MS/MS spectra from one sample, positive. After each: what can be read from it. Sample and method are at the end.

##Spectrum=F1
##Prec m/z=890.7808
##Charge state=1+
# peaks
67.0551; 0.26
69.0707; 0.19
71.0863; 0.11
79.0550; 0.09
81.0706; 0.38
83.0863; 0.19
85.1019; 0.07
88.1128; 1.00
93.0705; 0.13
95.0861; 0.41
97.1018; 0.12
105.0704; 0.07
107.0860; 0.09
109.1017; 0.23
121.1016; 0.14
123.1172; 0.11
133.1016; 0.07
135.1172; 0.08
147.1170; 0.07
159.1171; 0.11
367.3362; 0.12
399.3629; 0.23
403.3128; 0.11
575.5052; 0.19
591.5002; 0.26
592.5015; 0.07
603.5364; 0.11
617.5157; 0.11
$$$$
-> Composition C55H104NO7+; not identified further. Estimated probability 0.93. Elutes at 15.4 min.

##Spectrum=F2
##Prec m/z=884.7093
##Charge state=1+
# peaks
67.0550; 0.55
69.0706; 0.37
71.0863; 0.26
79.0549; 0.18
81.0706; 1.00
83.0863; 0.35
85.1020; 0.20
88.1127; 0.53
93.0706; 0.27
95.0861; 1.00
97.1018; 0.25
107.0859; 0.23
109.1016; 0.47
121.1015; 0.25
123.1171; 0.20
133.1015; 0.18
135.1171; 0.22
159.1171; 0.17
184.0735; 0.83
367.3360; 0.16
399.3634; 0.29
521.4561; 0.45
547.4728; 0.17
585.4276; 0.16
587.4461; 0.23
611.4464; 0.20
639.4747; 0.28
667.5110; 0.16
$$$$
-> Formula only (level 4): ion C51H99NO8P+; adduct uncertain. Elutes at 15.2 min.

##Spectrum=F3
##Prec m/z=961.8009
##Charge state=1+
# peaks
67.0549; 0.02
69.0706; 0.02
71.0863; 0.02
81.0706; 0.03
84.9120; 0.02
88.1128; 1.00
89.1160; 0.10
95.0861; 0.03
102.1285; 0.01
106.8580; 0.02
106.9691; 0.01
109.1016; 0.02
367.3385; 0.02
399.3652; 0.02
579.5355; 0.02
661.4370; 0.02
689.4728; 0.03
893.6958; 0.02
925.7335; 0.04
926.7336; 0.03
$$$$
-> Composition C61H105N2O6+; not identified further. Another ion of the same compound would help confirm this. Estimated probability 0.92. Elutes at 15.8 min.

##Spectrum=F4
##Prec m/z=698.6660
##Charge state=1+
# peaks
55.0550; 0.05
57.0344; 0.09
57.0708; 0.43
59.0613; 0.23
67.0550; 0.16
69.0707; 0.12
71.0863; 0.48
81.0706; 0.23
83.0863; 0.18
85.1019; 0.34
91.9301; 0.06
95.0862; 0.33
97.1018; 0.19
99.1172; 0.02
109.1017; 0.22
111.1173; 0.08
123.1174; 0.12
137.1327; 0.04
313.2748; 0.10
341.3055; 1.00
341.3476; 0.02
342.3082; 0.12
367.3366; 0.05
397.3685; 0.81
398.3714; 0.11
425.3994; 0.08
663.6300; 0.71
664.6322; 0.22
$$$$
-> Composition C43H88NO5+; not identified further. Likely class: Glycerolipids. Estimated probability 1.00. Elutes at 15.7 min.

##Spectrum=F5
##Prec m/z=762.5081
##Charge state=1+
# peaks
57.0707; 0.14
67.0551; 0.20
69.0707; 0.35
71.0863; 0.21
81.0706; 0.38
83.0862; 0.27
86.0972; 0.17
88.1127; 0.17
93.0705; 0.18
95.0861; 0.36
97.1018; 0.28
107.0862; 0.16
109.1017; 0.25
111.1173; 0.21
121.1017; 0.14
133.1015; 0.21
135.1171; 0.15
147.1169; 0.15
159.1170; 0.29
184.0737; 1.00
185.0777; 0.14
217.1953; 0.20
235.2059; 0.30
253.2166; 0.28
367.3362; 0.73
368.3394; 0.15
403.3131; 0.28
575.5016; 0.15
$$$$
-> Fragments: 367.3362 C27H43+, 81.0706 C6H9+. Level 4: C43H73NO8P+. Elutes at 15.2 min.

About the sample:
Species: Homo sapiens
MS platform: Q-Exactive
Preparation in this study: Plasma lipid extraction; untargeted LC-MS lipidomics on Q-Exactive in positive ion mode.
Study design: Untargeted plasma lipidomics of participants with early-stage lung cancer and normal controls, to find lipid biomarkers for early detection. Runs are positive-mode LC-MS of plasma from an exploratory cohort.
Material: plasma
Method: positive mode LC-MS, Q-Exactive
Clinical group: normal control
Data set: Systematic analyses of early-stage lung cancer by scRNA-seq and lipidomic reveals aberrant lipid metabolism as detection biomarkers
